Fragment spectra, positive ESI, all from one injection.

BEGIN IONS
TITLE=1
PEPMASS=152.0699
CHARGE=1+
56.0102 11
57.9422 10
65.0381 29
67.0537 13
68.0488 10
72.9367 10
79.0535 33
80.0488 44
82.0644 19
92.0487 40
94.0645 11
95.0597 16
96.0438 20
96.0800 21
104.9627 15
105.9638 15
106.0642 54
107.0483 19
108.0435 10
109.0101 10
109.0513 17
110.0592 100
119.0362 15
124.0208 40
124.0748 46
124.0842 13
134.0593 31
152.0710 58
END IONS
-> Not annotated. Eluted at 12.1 min.

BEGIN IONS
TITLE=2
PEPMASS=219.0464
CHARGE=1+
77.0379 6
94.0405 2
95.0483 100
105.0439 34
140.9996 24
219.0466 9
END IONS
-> Assigned ions: 140.9996 C6H5O2S+, 95.0483 C6H7O+, 77.0379 C6H5+. Diphenylsulfone, O=S(=O)(c1ccccc1)c1ccccc1; C12H10O2S, [M+H]+. No standard was run. Eluted at 12.4 min.
Ranked candidates for C12H10O2S [M+H]+: 91% Diphenylsulfone, O=S(=O)(c1ccccc1)c1ccccc1; 9% none of these

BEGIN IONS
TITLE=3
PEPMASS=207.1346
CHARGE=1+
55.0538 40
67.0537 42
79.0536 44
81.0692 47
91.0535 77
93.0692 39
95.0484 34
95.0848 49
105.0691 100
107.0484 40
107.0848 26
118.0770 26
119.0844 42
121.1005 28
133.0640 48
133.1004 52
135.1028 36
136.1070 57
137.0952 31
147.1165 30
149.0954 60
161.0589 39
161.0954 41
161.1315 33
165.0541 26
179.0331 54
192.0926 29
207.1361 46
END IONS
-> Assigned ions: 149.0954 C10H13O+, 133.1004 C10H13+, 133.0640 C9H9O+, 105.0691 C8H9+, 95.0848 C7H11+, 91.0535 C7H7+. Composition C13H19O2+; not identified further. Eluted at 12.4 min.

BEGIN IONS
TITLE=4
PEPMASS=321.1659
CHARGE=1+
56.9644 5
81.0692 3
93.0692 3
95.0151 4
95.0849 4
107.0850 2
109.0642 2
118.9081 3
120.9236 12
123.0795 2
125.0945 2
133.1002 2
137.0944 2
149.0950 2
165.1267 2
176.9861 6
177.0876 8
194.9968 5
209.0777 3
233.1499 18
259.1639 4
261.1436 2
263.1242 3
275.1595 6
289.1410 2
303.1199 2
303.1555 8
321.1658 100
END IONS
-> Fragment formulas: 303.1555 C16H24NaO4+, 275.1595 C15H24NaO3+, 263.1242 C13H20NaO4+, 233.1499 C13H22NaO2+, 177.0876 C9H14NaO2+, 95.0849 C7H11+. Likely formula C16H26O5 ([M+Na]+, ion C16H26NaO5+). Eluted at 12.4 min.

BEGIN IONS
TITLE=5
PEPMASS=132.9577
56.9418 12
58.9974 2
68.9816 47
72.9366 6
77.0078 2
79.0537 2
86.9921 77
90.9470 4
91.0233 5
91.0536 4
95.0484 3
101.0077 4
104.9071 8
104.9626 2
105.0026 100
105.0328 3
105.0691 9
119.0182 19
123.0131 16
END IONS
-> No confident match or formula. Eluted at 11.5 min.

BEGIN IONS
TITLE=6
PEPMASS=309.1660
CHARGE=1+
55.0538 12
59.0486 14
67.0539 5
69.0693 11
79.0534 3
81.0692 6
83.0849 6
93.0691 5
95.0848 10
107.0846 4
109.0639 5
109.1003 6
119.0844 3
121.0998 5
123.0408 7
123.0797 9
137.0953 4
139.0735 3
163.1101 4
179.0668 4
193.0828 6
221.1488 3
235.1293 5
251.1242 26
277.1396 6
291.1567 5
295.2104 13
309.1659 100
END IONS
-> Fragments: 251.1242 C12H20NaO4+, 123.0797 C8H11O+, 95.0848 C7H11+, 69.0693 C5H9+, 59.0486 C3H7O+, 55.0538 C4H7+. Likely formula C15H26O5 ([M+Na]+, ion C15H26NaO5+). Eluted at 12.4 min.

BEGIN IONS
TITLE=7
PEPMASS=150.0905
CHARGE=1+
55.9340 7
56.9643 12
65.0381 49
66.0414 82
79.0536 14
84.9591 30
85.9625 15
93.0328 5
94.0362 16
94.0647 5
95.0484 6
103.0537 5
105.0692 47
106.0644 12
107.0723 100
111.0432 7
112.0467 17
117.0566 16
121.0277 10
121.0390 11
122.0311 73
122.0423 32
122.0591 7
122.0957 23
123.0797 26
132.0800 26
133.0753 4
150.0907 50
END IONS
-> Fragment formulas: 132.0800 C9H10N+, 123.0797 C8H11O+, 122.0957 C8H12N+, 105.0692 C8H9+, 79.0536 C6H7+, 65.0381 C5H5+. Likely formula C9H11NO ([M+H]+, ion C9H12NO+). Eluted at 12.2 min.
Ranked candidates for C9H11NO [M+H]+: 7% N-(2,6-dimethylphenyl)formamide, Cc1cccc(C)c1NC=O; 7% N-(2,4-Dimethylphenyl)formamide, Cc1ccc(NC=O)c(C)c1; 86% none of these

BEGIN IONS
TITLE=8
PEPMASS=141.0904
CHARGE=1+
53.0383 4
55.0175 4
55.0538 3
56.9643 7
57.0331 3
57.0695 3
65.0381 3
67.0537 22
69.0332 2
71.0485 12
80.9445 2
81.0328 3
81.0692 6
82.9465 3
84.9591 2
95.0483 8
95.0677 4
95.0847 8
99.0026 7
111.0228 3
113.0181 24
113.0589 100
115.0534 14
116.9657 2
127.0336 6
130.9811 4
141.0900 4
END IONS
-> Assigned ions: 113.0589 C6H9O2+, 67.0537 C5H7+. Likely formula C8H12O2 ([M+H]+, ion C8H13O2+). Eluted at 10.3 min.
Ranked candidates for C8H12O2 [M+H]+: 10% 3-Ethoxy-2-cyclohexen-1-one, CCOC1=CC(=O)CCC1; 4% ethyl hex-5-ynoate, C#CCCCC(=O)OCC; 86% none of these

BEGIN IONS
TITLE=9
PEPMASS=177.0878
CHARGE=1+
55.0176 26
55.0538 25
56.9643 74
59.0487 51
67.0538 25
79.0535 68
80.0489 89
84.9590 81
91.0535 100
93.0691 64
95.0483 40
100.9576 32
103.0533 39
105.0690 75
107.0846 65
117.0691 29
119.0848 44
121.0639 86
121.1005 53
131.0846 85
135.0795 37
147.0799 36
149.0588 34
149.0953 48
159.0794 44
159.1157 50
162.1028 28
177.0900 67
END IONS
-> Fragments: 131.0846 C10H11+, 121.0639 C8H9O+, 107.0846 C8H11+, 105.0690 C8H9+, 91.0535 C7H7+, 79.0535 C6H7+. Composition C11H13O2+; not identified further. Eluted at 12.3 min.

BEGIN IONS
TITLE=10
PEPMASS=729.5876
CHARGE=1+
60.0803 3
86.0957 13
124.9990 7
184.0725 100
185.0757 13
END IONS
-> Fragment formulas: 184.0725 C5H15NO4P+, 124.9990 C2H6O4P+, 86.0957 C5H12N+. Fragments are those of a sphingomyelin. Mass fits SM 36:2;O2, C41H81N2O6P, as [M+H]+. Eluted at 12.5 min.

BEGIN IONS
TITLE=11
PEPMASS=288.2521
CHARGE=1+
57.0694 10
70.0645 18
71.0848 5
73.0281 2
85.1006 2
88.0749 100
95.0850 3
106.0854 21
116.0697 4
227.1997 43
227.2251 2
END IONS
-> Main product ions: 227.1997 C14H27O2+, 106.0854 C4H12NO2+, 88.0749 C4H10NO+, 71.0848 C5H11+, 70.0645 C4H8N+, 57.0694 C4H9+. Lauryl diethanolamide, C16H33NO3, [M+H]+, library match (level 2). SMILES CCCCCCCCCCCC(=O)N(CCO)CCO Branching and double-bond position are not determined by this spectrum. Eluted at 12.4 min.

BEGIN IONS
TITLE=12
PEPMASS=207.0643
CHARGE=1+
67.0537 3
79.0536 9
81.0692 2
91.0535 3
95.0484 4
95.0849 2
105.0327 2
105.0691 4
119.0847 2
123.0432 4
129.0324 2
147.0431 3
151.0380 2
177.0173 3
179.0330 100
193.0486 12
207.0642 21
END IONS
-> Assigned ions: 193.0486 C10H9O4+, 179.0330 C9H7O4+, 79.0536 C6H7+. Composition C11H11O4+; not identified further. Eluted at 12.3 min.

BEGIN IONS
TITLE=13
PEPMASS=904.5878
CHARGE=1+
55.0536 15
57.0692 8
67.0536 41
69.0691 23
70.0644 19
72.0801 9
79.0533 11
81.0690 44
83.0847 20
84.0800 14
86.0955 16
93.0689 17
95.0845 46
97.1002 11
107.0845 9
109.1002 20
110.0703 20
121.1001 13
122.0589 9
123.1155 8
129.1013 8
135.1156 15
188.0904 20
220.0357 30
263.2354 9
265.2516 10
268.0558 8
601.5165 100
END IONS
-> Main product ions: 601.5165 C39H69O4+, 95.0845 C7H11+. Likely formula C47H86NO13P ([M+H]+, ion C47H87NO13P+). Eluted at 12.4 min.
Ranked candidates for C47H86NO13P [M+H]+: 21% CCCCCC=CCC=CCCCCCCCC(=O)OC(COC(=O)CCCCCCCC=CCCCCCCCC)COP(=O)(O)OCCNCC1(O)OCC(O)C(O)C1O (in silico); 79% none of these

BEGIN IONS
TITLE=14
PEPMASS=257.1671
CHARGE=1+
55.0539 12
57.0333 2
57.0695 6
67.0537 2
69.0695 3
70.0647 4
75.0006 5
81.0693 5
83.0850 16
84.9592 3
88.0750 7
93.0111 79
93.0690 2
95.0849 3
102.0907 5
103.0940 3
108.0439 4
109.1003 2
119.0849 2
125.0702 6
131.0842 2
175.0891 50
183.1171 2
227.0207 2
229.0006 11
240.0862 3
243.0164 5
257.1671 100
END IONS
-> Fragment formulas: 175.0891 C7H15N2OS+, 88.0750 C4H10NO+, 83.0850 C6H11+, 55.0539 C4H7+. Likely formula C13H24N2OS ([M+H]+, ion C13H25N2OS+). Eluted at 12.4 min.

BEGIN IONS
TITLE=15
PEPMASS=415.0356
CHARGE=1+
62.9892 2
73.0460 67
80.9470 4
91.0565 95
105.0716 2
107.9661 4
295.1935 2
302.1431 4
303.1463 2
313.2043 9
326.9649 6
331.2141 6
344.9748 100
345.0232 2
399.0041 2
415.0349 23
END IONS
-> Unassigned. Eluted at 11.0 min.

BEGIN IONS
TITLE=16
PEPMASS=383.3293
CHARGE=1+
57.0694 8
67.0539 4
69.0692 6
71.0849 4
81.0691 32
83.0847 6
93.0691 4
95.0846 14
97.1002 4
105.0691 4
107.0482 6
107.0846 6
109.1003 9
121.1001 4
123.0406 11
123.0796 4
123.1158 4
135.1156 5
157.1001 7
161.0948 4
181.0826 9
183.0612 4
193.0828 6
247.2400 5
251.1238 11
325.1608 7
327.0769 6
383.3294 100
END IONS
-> Composition C27H43O+; not identified further. Eluted at 12.4 min.
Ranked candidates: 19% 7alpha,25-dihydroxycholesterol, CC(CCCC(C)(C)O)C1CCC2C3C(O)C=C4CC(O)CCC4(C)C3CCC12C as [M+H-2H2O]+; 10% alfacalcidol, C=C1C(=CC=C2CCCC3(C)C2CCC3C(C)CCCC(C)C)CC(O)CC1O as [M+H-H2O]+; 8% CC(C)CCCC(C)C1CCC2C3=CC=C4CC(=O)CCC4(C)C3CCC21C as [M+H]+; 6% CC(C)CCCC(C)C1CCC2C3C=CC4CC(=O)C=CC4(C)C3CCC12C as [M+H]+; 5% CC(C)CCCC(C)C1CCC2C3CC(=O)C4=CC=CCC4(C)C3CCC12C as [M+H]+; 52% none of these

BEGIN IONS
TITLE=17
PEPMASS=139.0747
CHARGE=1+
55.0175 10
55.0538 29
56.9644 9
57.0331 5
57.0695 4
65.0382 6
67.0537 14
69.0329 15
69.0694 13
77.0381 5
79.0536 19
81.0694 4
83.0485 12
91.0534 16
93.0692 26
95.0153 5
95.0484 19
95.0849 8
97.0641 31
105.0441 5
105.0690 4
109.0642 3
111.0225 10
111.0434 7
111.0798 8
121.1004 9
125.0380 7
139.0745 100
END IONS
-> Assigned ions: 97.0641 C6H9O+, 93.0692 C7H9+, 55.0538 C4H7+. Likely formula C8H10O2 ([M+H]+, ion C8H11O2+). Eluted at 12.4 min.

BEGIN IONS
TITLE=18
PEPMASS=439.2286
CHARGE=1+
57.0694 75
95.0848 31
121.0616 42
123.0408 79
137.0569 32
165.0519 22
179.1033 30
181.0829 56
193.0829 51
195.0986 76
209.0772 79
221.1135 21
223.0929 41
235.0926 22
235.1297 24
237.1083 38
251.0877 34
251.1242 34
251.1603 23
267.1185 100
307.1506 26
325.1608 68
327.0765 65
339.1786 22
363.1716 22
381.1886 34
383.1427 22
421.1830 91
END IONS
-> Fragments: 267.1185 C12H20NaO5+, 209.0772 C9H14NaO4+, 123.0408 C5H8NaO2+. Likely formula C21H36O8 ([M+Na]+, ion C21H36NaO8+). Eluted at 12.3 min.

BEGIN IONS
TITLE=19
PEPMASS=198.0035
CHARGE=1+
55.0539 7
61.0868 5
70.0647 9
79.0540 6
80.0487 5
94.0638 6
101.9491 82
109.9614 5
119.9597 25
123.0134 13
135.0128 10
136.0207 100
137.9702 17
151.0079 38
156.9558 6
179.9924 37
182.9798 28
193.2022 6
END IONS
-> Main product ions: 179.9924 C8H6NS2+, 136.0207 C7H6NS+, 94.0638 C6H8N+, 80.0487 C5H6N+, 79.0540 C6H7+. Likely formula C8H7NOS2 ([M+H]+, ion C8H8NOS2+). Eluted at 11.7 min.
Ranked candidates for C8H7NOS2 [M+H]+: 21% 2-methylsulfinyl-1,3-benzothiazole, CS(=O)c1nc2ccccc2s1 (in silico); 79% none of these

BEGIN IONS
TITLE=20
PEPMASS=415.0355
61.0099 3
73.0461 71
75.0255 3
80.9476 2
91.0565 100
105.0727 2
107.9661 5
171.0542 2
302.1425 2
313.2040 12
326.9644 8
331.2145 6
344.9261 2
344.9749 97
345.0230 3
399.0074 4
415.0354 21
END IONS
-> No confident match or formula. Eluted at 10.6 min.

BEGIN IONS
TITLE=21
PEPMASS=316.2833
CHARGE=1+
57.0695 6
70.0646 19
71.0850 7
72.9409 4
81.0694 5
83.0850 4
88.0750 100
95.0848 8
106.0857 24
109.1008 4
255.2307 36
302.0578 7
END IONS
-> Fragment formulas: 255.2307 C16H31O2+, 106.0857 C4H12NO2+, 95.0848 C7H11+, 88.0750 C4H10NO+, 71.0850 C5H11+, 70.0646 C4H8N+. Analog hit: Lauryl diethanolamide | CCCCCCCCCCCC(=O)N(CCO)CCO | [M+H]+ | delta +28.0313 | +C2H4. Likely C18H37NO3, observed as [M+H]+. Reads as C2H4 more (chain two carbons longer, or two methyls). Treat the relationship as a lead only. Eluted at 12.5 min.

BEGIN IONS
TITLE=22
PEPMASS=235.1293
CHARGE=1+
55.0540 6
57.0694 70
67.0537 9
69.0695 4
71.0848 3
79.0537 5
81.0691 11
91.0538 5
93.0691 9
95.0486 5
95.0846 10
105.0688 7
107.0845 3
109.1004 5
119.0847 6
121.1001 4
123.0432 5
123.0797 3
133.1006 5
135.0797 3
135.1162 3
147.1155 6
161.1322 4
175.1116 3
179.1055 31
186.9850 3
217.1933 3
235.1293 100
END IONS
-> Fragments: 179.1055 C11H15O2+, 95.0846 C7H11+, 81.0691 C6H9+, 57.0694 C4H9+. Composition C12H20NaO3+; not identified further. Eluted at 12.2 min.
Ranked candidates for C12H20O3 [M+Na]+: 28% Dihydrojasmonic Acid, CCCCCC1C(=O)CCC1CC(=O)O; 72% none of these

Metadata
Instrument: Orbitrap Fusion Lumos
Method: C18 HSS T3, positive mode
Run type: blank
Dataset: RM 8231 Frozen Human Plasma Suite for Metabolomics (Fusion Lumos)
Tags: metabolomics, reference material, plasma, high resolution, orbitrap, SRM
